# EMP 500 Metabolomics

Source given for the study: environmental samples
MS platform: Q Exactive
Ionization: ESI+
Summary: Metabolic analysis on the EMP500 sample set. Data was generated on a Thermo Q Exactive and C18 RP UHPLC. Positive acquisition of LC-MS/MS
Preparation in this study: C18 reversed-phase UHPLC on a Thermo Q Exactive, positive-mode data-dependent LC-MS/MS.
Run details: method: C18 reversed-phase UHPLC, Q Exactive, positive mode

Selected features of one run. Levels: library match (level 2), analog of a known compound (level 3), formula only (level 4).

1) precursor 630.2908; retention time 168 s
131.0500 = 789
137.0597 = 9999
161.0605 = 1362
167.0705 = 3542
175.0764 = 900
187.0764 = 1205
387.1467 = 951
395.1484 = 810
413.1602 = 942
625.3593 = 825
Not annotated.

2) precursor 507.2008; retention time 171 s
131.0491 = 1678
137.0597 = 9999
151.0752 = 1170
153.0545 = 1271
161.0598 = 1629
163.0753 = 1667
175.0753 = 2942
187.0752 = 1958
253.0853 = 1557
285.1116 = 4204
Ion C29H31O8+, likely [M+H]+ of C29H30O8; structure open.
Assigned peaks: m/z 131.0491 C9H7O+; m/z 137.0597 C8H9O2+; m/z 151.0752 C9H11O2+; m/z 153.0545 C8H9O3+; m/z 161.0598 C10H9O2+; m/z 163.0753 C10H11O2+; m/z 175.0753 C11H11O2+; m/z 187.0752 C12H11O2+; m/z 253.0853 C16H13O3+; m/z 285.1116 C17H17O4+

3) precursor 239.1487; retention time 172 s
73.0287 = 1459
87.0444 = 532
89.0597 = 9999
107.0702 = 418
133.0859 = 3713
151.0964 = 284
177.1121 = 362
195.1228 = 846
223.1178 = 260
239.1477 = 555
Ion formula C10H23O6+; adduct and structure open.
Assigned peaks: m/z 73.0287 C3H5O2+; m/z 87.0444 C4H7O2+; m/z 89.0597 C4H9O2+; m/z 107.0702 C4H11O3+; m/z 133.0859 C6H13O3+; m/z 195.1228 C8H19O5+; m/z 239.1477 precursor

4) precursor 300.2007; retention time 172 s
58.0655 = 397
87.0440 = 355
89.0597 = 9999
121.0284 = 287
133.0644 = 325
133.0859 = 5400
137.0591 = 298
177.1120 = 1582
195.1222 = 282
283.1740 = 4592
C12H26O7, seen as [M+NH4]+; assigned to Hexaethylene glycol, OCCOCCOCCOCCOCCOCCO.
Candidates for C12H26O7 [M+NH4]+, with the chance of each: Hexaethylene glycol, OCCOCCOCCOCCOCCOCCO (0.94); not listed (0.06)
Assigned peaks: m/z 89.0597 C4H9O2+ (piece *CCOCCO); m/z 133.0859 C6H13O3+ (piece *CCOCCOCCO); m/z 283.1740 C12H27O7+

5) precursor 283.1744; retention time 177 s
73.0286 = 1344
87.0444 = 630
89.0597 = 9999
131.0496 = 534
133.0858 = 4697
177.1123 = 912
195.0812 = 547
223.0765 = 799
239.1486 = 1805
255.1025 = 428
Putatively Hexaethylene glycol (C12H26O7, [M+H]+): C(COCCOCCOCCO)OCCOCCO.
Assigned peaks: m/z 87.0444 C4H7O2+; m/z 89.0597 C4H9O2+ (piece *CCOCCO); m/z 133.0858 C6H13O3+ (piece *CCOCCOCCO); m/z 177.1123 C8H17O4+ (piece *CCOCCOCCOCCO); m/z 239.1486 C10H23O6+

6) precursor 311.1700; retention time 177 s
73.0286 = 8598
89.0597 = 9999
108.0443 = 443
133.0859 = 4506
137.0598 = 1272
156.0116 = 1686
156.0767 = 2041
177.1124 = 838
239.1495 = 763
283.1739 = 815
Ion C13H27O8+, likely [M+H]+ of C13H26O8; structure open.
Candidates for C13H26O8 [M+H]+, with the chance of each: O=COCCOCCOCCOCCOCCOCCO (0.57); O=C(O)CCOCCOCCOCCOCCOCCO (0.03); not listed (0.40)
Assigned peaks: m/z 73.0286 C3H5O2+; m/z 89.0597 C4H9O2+; m/z 133.0859 C6H13O3+; m/z 137.0598 C8H9O2+; m/z 177.1124 C8H17O4+; m/z 239.1495 C10H23O6+; m/z 283.1739 C12H27O7+

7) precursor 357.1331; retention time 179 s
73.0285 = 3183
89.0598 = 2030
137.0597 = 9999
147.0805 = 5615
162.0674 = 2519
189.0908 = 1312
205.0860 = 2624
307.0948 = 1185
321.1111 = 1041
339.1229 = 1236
Ion formula C20H21O6+; adduct and structure open.
Assigned peaks: m/z 73.0285 C3H5O2+; m/z 89.0598 C4H9O2+; m/z 137.0597 C8H9O2+; m/z 147.0805 C10H11O+; m/z 162.0674 C10H10O2+•; m/z 189.0908 C12H13O2+; m/z 205.0860 C12H13O3+; m/z 307.0948 C19H15O4+; m/z 321.1111 C20H17O4+; m/z 339.1229 C20H19O5+

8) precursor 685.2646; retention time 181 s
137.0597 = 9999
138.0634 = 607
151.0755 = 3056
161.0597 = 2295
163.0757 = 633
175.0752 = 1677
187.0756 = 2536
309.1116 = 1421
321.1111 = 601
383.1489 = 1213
Unknown.

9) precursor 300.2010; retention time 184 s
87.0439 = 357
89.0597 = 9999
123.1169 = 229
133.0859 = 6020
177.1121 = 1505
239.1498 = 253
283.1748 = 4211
C12H26O7, seen as [M+NH4]+; assigned to Hexaethylene glycol, OCCOCCOCCOCCOCCOCCO.
Candidates for C12H26O7 [M+NH4]+, with the chance of each: Hexaethylene glycol, OCCOCCOCCOCCOCCOCCO (0.94); not listed (0.06)
Assigned peaks: m/z 89.0597 C4H9O2+ (piece *CCOCCO); m/z 133.0859 C6H13O3+ (piece *CCOCCOCCO); m/z 283.1748 C12H27O7+

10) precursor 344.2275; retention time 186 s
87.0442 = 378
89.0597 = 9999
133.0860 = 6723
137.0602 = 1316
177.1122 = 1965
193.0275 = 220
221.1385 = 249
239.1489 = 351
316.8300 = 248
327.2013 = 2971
C14H30O8, seen as [M+NH4]+; assigned to heptaethylene glycol, OCCOCCOCCOCCOCCOCCOCCO.
Candidates for C14H30O8 [M+NH4]+, with the chance of each: heptaethylene glycol, OCCOCCOCCOCCOCCOCCOCCO (0.95); not listed (0.05)
Assigned peaks: m/z 89.0597 C4H9O2+ (piece *CCOCCO); m/z 133.0860 C6H13O3+ (piece *CCOCCOCCO); m/z 137.0602 C8H9O2+; m/z 177.1122 C8H17O4+ (piece *CCOCCOCCOCCO); m/z 327.2013 C14H31O8+

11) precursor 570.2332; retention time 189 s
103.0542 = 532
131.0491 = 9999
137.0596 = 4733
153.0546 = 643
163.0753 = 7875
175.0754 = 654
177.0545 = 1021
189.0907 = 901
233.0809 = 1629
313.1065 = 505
Ion C30H36NO10+, likely [M+NH4]+ of C30H32O10; structure open.
Assigned peaks: m/z 103.0542 C8H7+; m/z 131.0491 C9H7O+; m/z 137.0596 C8H9O2+; m/z 153.0546 C8H9O3+; m/z 163.0753 C10H11O2+; m/z 175.0754 C11H11O2+; m/z 177.0545 C10H9O3+; m/z 189.0907 C12H13O2+; m/z 233.0809 C13H13O4+; m/z 313.1065 C18H17O5+

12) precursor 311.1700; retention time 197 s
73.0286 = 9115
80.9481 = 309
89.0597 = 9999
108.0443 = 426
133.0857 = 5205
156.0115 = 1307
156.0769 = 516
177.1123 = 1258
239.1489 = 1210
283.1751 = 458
Ion C13H27O8+, likely [M+H]+ of C13H26O8; structure open.
Candidates for C13H26O8 [M+H]+, with the chance of each: O=COCCOCCOCCOCCOCCOCCO (0.58); O=C(O)CCOCCOCCOCCOCCOCCO (0.03); not listed (0.39)
Assigned peaks: m/z 73.0286 C3H5O2+; m/z 89.0597 C4H9O2+; m/z 133.0857 C6H13O3+; m/z 177.1123 C8H17O4+; m/z 239.1489 C10H23O6+; m/z 283.1751 C12H27O7+

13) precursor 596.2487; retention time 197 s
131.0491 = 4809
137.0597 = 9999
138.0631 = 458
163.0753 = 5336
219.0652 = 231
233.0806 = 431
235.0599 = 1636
No annotation.

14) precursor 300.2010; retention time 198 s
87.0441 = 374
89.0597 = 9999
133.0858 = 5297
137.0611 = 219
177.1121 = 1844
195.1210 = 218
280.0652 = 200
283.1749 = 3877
C12H26O7, seen as [M+NH4]+; assigned to Hexaethylene glycol, OCCOCCOCCOCCOCCOCCO.
Candidates for C12H26O7 [M+NH4]+, with the chance of each: Hexaethylene glycol, OCCOCCOCCOCCOCCOCCO (0.94); not listed (0.06)
Assigned peaks: m/z 89.0597 C4H9O2+ (piece *CCOCCO); m/z 133.0858 C6H13O3+ (piece *CCOCCOCCO); m/z 283.1749 C12H27O7+

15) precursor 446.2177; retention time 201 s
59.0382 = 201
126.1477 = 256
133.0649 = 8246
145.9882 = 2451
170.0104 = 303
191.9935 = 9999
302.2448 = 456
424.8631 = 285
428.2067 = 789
Unknown.

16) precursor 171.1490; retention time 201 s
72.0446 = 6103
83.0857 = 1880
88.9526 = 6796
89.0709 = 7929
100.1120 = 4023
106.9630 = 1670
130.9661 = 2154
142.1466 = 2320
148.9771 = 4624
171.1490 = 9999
Ion C9H19N2O+, likely [M+H]+ of C9H18N2O; structure open.
Candidates for C9H18N2O [M+H]+, with the chance of each: 3-Cyclohexyl-1,1-dimethylurea, CN(C)C(=O)NC1CCCCC1 (0.33); 1-Cyclohexyl-3-ethylurea, CCNC(=O)NC1CCCCC1 (0.04); not listed (0.63)
Assigned peaks: m/z 72.0446 C3H6NO+; m/z 83.0857 C6H11+; m/z 89.0709 C3H9N2O+; m/z 100.1120 C6H14N+; m/z 171.1490 precursor

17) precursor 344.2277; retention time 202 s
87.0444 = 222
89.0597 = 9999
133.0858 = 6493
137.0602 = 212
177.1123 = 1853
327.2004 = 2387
C14H30O8, seen as [M+NH4]+; assigned to heptaethylene glycol, OCCOCCOCCOCCOCCOCCOCCO.
Candidates for C14H30O8 [M+NH4]+, with the chance of each: heptaethylene glycol, OCCOCCOCCOCCOCCOCCOCCO (0.96); not listed (0.04)
Assigned peaks: m/z 89.0597 C4H9O2+ (piece *CCOCCO); m/z 133.0858 C6H13O3+ (piece *CCOCCOCCO); m/z 177.1123 C8H17O4+ (piece *CCOCCOCCOCCO); m/z 327.2004 C14H31O8+

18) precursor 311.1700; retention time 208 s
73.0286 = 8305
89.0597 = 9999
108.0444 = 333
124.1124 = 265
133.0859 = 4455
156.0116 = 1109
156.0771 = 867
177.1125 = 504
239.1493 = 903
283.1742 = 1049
Ion C13H27O8+, likely [M+H]+ of C13H26O8; structure open.
Candidates for C13H26O8 [M+H]+, with the chance of each: O=COCCOCCOCCOCCOCCOCCO (0.58); O=C(O)CCOCCOCCOCCOCCOCCO (0.03); not listed (0.39)
Assigned peaks: m/z 73.0286 C3H5O2+; m/z 89.0597 C4H9O2+; m/z 133.0859 C6H13O3+; m/z 177.1125 C8H17O4+; m/z 239.1493 C10H23O6+; m/z 283.1742 C12H27O7+

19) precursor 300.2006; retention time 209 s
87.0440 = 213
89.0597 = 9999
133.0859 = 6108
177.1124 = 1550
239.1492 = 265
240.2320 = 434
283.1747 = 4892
C12H26O7, seen as [M+NH4]+; assigned to Hexaethylene glycol, OCCOCCOCCOCCOCCOCCO.
Candidates for C12H26O7 [M+NH4]+, with the chance of each: Hexaethylene glycol, OCCOCCOCCOCCOCCOCCO (0.94); not listed (0.06)
Assigned peaks: m/z 89.0597 C4H9O2+ (piece *CCOCCO); m/z 133.0859 C6H13O3+ (piece *CCOCCOCCO); m/z 283.1747 C12H27O7+

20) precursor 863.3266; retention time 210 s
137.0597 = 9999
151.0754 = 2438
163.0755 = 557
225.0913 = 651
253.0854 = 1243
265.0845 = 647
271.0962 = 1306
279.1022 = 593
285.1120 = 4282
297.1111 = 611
Not annotated.
